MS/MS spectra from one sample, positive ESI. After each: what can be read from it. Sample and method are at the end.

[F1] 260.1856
211.133  100 [C12H19O3+ (CH7NO lost)], 183.138  39 [C11H19O2+ (C2H7NO2 lost)], 202.078  18
165.128  6 [C11H17O+ (C2H9NO3 lost)], 151.112  4 [C10H15O+], 147.117  4 [C11H15+]
193.123  3, 243.160  3, 203.084  3
175.112  3, 111.117  3
ID: Composition C13H26NO4+; not identified further. Confidence 1.00. Retention time: 410 s.

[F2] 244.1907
226.180  100 [C13H24NO2+ (H2O lost)], 202.078  24, 180.175  17 [C12H22N+ (CH2O2 + H2O lost)]
163.148  12 [C12H19+ (CH7NO3 lost)], 198.185  5 [C12H24NO+ (CH2O2 lost)], 95.085  5 [C7H11+]
203.083  4, 181.159  4 [C12H21O+ (CH5NO2 lost)], 83.086  4 [C6H11+]
97.101  4, 208.169  4, 81.070  4
173.132  3, 107.086  3
ID: Likely formula C13H25NO3 ([M+H]+, ion C13H26NO3+). Confidence 0.96. Retention time: 410 s.
Structure candidates for C13H25NO3 [M+H]+, most likely first: 13-amino-13-oxotridecanoic acid, NC(=O)CCCCCCCCCCCC(=O)O (in silico) 0.21; not listed 0.79

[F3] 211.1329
179.107  100 [C11H15O2+ (CH4O lost)], 211.133  78 [C12H19O3+ precursor], 133.101  54 [C10H13+ (C2H6O3 lost)]
151.112  34 [C10H15O+ (C2H4O2 lost)], 183.138  22, 161.096  17 [C11H13O+ (CH6O2 lost)]
202.078  9, 165.127  9 [C11H17O+ (CH2O2 lost)], 147.117  9 [C11H15+ (CH2O2 + H2O lost)]
193.122  8 [C12H17O2+ (H2O lost)], 107.085  8 [C8H11+], 119.086  6 [C9H11+ (C3H8O3 lost)]
105.070  6 [C8H9+], 179.070  6
ID: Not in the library, but it fragments like Methyl jasmonate (CCC=CCC1C(=O)CCC1CC(=O)OC) offset by -14.0157 = -CH2. That gives C12H18O3 ([M+H]+). Reads as one CH2 fewer (demethylated form or lower homolog). Treat the relationship as a lead only. Co-elutes with F1, which gives this ion as a fragment: possibly formed in the source. Retention time: 410 s.

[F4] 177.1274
177.127  100 [C12H17O+ precursor], 159.117  29 [C12H15+ (H2O lost)], 93.070  14 [C7H9+ (C5H8O lost)]
149.096  14 [C10H13O+ (C2H4 lost)], 131.086  13 [C10H11+ (C2H6O lost)], 133.101  10 [C10H13+ (C2H4O lost)]
121.101  8, 149.132  8 [C11H17+ (CO lost)], 81.070  8 [C6H9+ (C6H8O lost)]
135.117  7 [C10H15+ (C2H2O lost)], 107.086  7 [C8H11+ (C4H6O lost)], 135.081  7 [C9H11O+ (C3H6 lost)]
117.070  7 [C9H9+ (C3H8O lost)], 79.054  6 [C6H7+ (C6H10O lost)]
ID: Composition C12H17O+; not identified further. Confidence 1.00. Retention time: 411 s.

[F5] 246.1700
179.107  100 [C11H15O2+ (CH9NO2 lost)], 211.133  65 [C12H19O3+ (H2O + NH3 lost)], 229.143  41 [C12H21O4+ (NH3 lost)]
151.112  26 [C10H15O+ (C2H9NO3 lost)], 202.078  20, 215.128  13 [C11H19O4+ (CH5N lost)]
133.101  12 [C10H13+], 183.138  12 [C11H19O2+ (CH5NO2 lost)], 197.117  9 [C11H17O3+ (CH7NO lost)]
161.096  5 [C11H13O+ (CH11NO3 lost)], 203.084  4, 169.122  4
106.086  3, 228.232  3
ID: Composition C12H24NO4+; not identified further. Confidence 1.00. Retention time: 413 s.

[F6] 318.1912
251.128  100 [C14H19O4+ (CH9NO2 lost)], 202.078  56, 219.101  26 [C13H15O3+ (C2H13NO3 lost)]
209.117  25 [C12H17O3+], 191.107  22 [C12H15O2+], 283.154  21 [C15H23O5+ (H2O + NH3 lost)]
237.112  16 [C13H17O4+ (C2H11NO2 lost)], 269.138  13 [C14H21O5+ (CH7NO lost)], 177.091  11
195.102  10, 203.085  8, 223.133  6 [C13H19O3+ (C2H9NO3 lost)]
163.112  5 [C11H15O+], 205.122  4 [C13H17O2+]
ID: Likely formula C15H24O6 ([M+NH4]+, ion C15H28NO6+). Confidence 0.95. Retention time: 414 s.

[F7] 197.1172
165.091  100 [C10H13O2+ (CH4O lost)], 123.080  77, 197.118  66 [C11H17O3+ precursor]
179.107  42 [C11H15O2+ (H2O lost)], 119.086  33 [C9H11+ (C2H6O3 lost)], 137.096  32 [C9H13O+ (C2H4O2 lost)]
151.112  13 [C10H15O+ (CH2O2 lost)], 133.101  13 [C10H13+ (CH2O2 + H2O lost)], 147.081  11 [C10H11O+ (CH6O2 lost)]
109.101  10 [C8H13+ (C3H4O3 lost)], 161.096  10 [C11H13O+ (2 H2O lost)], 93.070  9 [C7H9+]
169.101  9, 135.117  9
ID: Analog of Methyl jasmonate (CCC=CCC1C(=O)CCC1CC(=O)OC); mass difference -28.0313, -C2H4. That gives C11H16O3 ([M+H]+). The link is tentative. Retention time: 415 s.

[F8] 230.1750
198.149  100 [C11H20NO2+ (CH4O lost)], 135.117  21 [C10H15+ (C2H9NO3 lost)], 153.127  16 [C10H17O+ (C2H7NO2 lost)]
152.143  9 [C10H18N+ (C2H6O3 lost)], 170.154  6 [C10H20NO+ (C2H4O2 lost)], 202.078  5
230.175  5 [C12H24NO3+ precursor], 69.070  5 [C5H9+], 163.112  5 [C11H15O+ (CH9NO2 lost)]
180.138  4, 97.065  4, 195.138  3
107.086  3, 81.070  2
ID: Composition C12H24NO3+; not identified further. Likely class: Fatty Acyls. Confidence 1.00. Retention time: 415 s.

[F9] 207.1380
207.138  100 [C13H19O2+ precursor], 189.127  44 [C13H17O+ (H2O lost)], 109.065  37 [C7H9O+ (C6H10O lost)]
111.080  36 [C7H11O+ (C6H8O lost)], 147.117  29 [C11H15+ (C2H4O2 lost)], 165.127  19 [C11H17O+ (C2H2O lost)]
149.096  17 [C10H13O+ (C3H6O lost)], 161.133  14 [C12H17+ (CH2O2 lost)], 97.065  13 [C6H9O+]
171.117  13 [C13H15+ (2 H2O lost)], 202.078  11, 123.117  10 [C9H15+ (C4H4O2 lost)]
85.028  10 [C4H5O2+], 119.086  10 [C9H11+ (C4H8O2 lost)]
ID: Composition C13H19O2+; not identified further. Confidence 1.00. Retention time: 417 s.

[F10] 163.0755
105.033  100 [C7H5O+ (C3H6O lost)], 163.075  83 [C10H11O2+ precursor], 121.101  3
135.081  3, 107.085  3, 145.101  2
ID: Composition C10H11O2+; not identified further. Confidence 1.00. Retention time: 418 s.

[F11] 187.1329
109.101  100 [C8H13+ (C2H6O3 lost)], 67.054  10 [C5H7+], 173.117  9 [C9H17O3+ (CH2 lost)]
137.096  8 [C9H13O+ (CH6O2 lost)], 155.107  8 [C9H15O2+ (CH4O lost)], 57.033  3
ID: Likely formula C10H18O3 ([M+H]+, ion C10H19O3+). Confidence 0.95. Retention time: 418 s.
Structure candidates for C10H18O3 [M+H]+, most likely first: Methyl 9-oxononanoate, COC(=O)CCCCCCCC=O 0.33; not listed 0.67

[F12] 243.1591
211.133  100 [C12H19O3+ (CH4O lost)], 193.122  64 [C12H17O2+ (CH6O2 lost)], 95.049  48 [C6H7O+]
202.078  41, 147.117  19 [C11H15+ (C2H8O4 lost)], 165.127  17 [C11H17O+ (C2H6O3 lost)]
225.149  17 [C13H21O3+ (H2O lost)], 99.044  11 [C5H7O2+], 107.085  10 [C8H11+]
133.101  8 [C10H13+], 175.112  7 [C12H15O+ (CH8O3 lost)], 203.084  7
151.112  6 [C10H15O+ (C3H8O3 lost)], 197.132  5
ID: Likely formula C13H22O4 ([M+H]+, ion C13H23O4+). Confidence 0.97. Retention time: 420 s.
Structure candidates for C13H22O4 [M+H]+, most likely first: methyl 8,11-dioxododecanoate, COC(=O)CCCCCCC(=O)CCC(C)=O 0.11; not listed 0.89

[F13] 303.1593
202.078  100, 303.158  98 [C18H23O4+ precursor], 285.148  26 [C18H21O3+ (H2O lost)]
243.138  21 [C16H19O2+ (C2H4O2 lost)], 257.153  21 [C17H21O2+ (CH2O2 lost)], 69.033  20 [C4H5O+]
203.082  15, 261.148  11 [C16H21O3+ (C2H2O lost)], 257.131  10
285.123  10, 215.106  10 [C14H15O2+ (C4H8O2 lost)], 239.143  9 [C17H19O+ (CH2O2 + H2O lost)]
285.184  8, 197.132  8 [C15H17+]
ID: Composition C18H23O4+; not identified further. Confidence 1.00. Retention time: 422 s.

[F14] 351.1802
351.179  100 [C19H27O6+ precursor], 202.078  41, 333.169  14 [C19H25O5+ (H2O lost)]
315.158  8, 203.082  7, 287.164  6 [C18H23O3+ (CH2O2 + H2O lost)]
305.175  6 [C18H25O4+ (CH2O2 lost)], 259.169  6 [C17H23O2+ (C2H4O4 lost)], 291.158  5 [C17H23O4+ (C2H4O2 lost)]
273.149  4 [C17H21O3+ (C2H6O3 lost)], 189.128  4 [C13H17O+], 333.207  4
269.153  4 [C18H21O2+ (CH6O4 lost)], 119.086  4 [C9H11+]
ID: Likely formula C19H26O6 ([M+H]+, ion C19H27O6+). Confidence 0.71. Retention time: 424 s.

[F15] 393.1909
202.078  100, 393.189  93 [C21H29O7+ precursor], 375.180  19 [C21H27O6+ (H2O lost)]
203.083  16, 109.101  9 [C8H13+], 315.159  9 [C19H23O4+ (C2H6O3 lost)]
361.166  8, 133.102  7 [C10H13+], 81.070  7 [C6H9+]
347.184  7 [C20H27O5+ (CH2O2 lost)], 255.138  7 [C17H19O2+], 333.169  6 [C19H25O5+ (C2H4O2 lost)]
357.170  6 [C21H25O5+ (2 H2O lost)], 149.096  6 [C10H13O+]
ID: Composition C21H29O7+; not identified further. Confidence 0.95. Retention time: 425 s.
Structure candidates for C21H28O7 [M+H]+, most likely first: COC1C(=O)C=C(C)C2CC3OC(=O)CC4C(C)C(O)C5(O)OCC34C5C21C 0.06; Nothospondin, COC1=C(C)C2CC(=O)OC3CC4C(C)C(O)C(O)C(=O)C4(C)C(C1=O)C32C 0.05; COC1=C(C)C2CC(=O)OC3C(O)C4C(C)CC(O)C(=O)C4(C)C(C1=O)C23C 0.04; not listed 0.85

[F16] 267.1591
267.159  100 [C15H23O4+ precursor], 235.133  61 [C14H19O3+ (CH4O lost)], 207.138  51 [C13H19O2+ (C2H4O2 lost)]
202.078  43, 217.122  24 [C14H17O2+ (CH6O2 lost)], 97.065  15 [C6H9O+]
249.148  15 [C15H21O3+ (H2O lost)], 193.122  12 [C12H17O2+ (C3H6O2 lost)], 189.127  11 [C13H17O+ (C2H6O3 lost)]
123.080  10, 95.085  8 [C7H11+], 203.084  7
151.075  7 [C9H11O2+], 169.086  7 [C9H13O3+ (C6H10O lost)]
ID: Composition C15H23O4+; not identified further. Confidence 1.00. Retention time: 426 s.

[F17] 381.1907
202.078  100, 381.189  41 [C20H29O7+ precursor], 203.084  16
123.081  9, 363.180  8 [C20H27O6+ (H2O lost)], 345.170  7 [C20H25O5+ (2 H2O lost)]
93.070  7 [C7H9+], 121.101  6, 137.096  6 [C9H13O+]
349.165  5 [C19H25O6+ (CH4O lost)], 107.085  5 [C8H11+], 151.076  5 [C9H11O2+]
173.096  5 [C12H13O+], 69.034  5 [C4H5O+]
ID: Likely formula C20H28O7 ([M+H]+, ion C20H29O7+). Confidence 0.91. Retention time: 426 s.

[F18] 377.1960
202.078  100, 377.195  96 [C21H29O6+ precursor], 359.185  23 [C21H27O5+ (H2O lost)]
203.084  19, 359.149  16, 331.154  10 [C19H23O5+ (C2H6O lost)]
341.175  10 [C21H25O4+ (2 H2O lost)], 327.159  9 [C20H23O4+ (CH6O2 lost)], 345.169  8 [C20H25O5+ (CH4O lost)]
123.081  8, 313.144  8 [C19H21O4+ (C2H8O2 lost)], 317.139  8 [C18H21O5+ (C3H8O lost)]
317.175  8 [C19H25O4+ (C2H4O2 lost)], 331.191  8 [C20H27O4+ (CH2O2 lost)]
ID: Likely formula C21H28O6 ([M+H]+, ion C21H29O6+). Confidence 0.80. Retention time: 427 s.

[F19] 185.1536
185.154  100 [C11H21O2+ precursor], 57.033  64 [C3H5O+], 109.101  57 [C8H13+ (C3H8O2 lost)]
167.143  42 [C11H19O+ (H2O lost)], 95.086  35 [C7H11+ (C4H10O2 lost)], 85.065  27 [C5H9O+]
149.133  27 [C11H17+ (2 H2O lost)], 67.054  24 [C5H7+], 71.049  19 [C4H7O+]
107.085  15 [C8H11+ (C3H10O2 lost)], 93.070  13 [C7H9+ (C4H12O2 lost)], 81.070  12 [C6H9+]
123.117  12 [C9H15+ (C2H6O2 lost)], 157.101  11
ID: Likely formula C11H20O2 ([M+H]+, ion C11H21O2+). Confidence 0.91. Retention time: 431 s.

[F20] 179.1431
179.143  100 [C12H19O+ precursor], 133.101  47 [C10H13+ (C2H6O lost)], 151.112  44 [C10H15O+ (C2H4 lost)]
161.096  35, 161.132  34 [C12H17+ (H2O lost)], 137.096  26 [C9H13O+ (C3H6 lost)]
119.085  24 [C9H11+ (C3H8O lost)], 95.085  18 [C7H11+ (C5H8O lost)], 107.086  16 [C8H11+ (C4H8O lost)]
135.117  14 [C10H15+ (C2H4O lost)], 105.070  13 [C8H9+ (C4H10O lost)], 121.101  12
93.070  12 [C7H9+ (C5H10O lost)], 123.080  11
ID: Composition C12H19O+; not identified further. Confidence 1.00. Retention time: 432 s.

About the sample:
Listed for the study as a whole: Synechococcus, environmental samples
Acquired on: Orbitrap Exploris 480
Sample metadata: method: Pos mode, MS2, Orbitrap Exploris 480, C18; material: DOM extract with high algal extract (45 ug)
Study: DOM Interlab Ring Trial LCMS - Lab 26
Tags: LCMS, DOM, Algal, Interlab
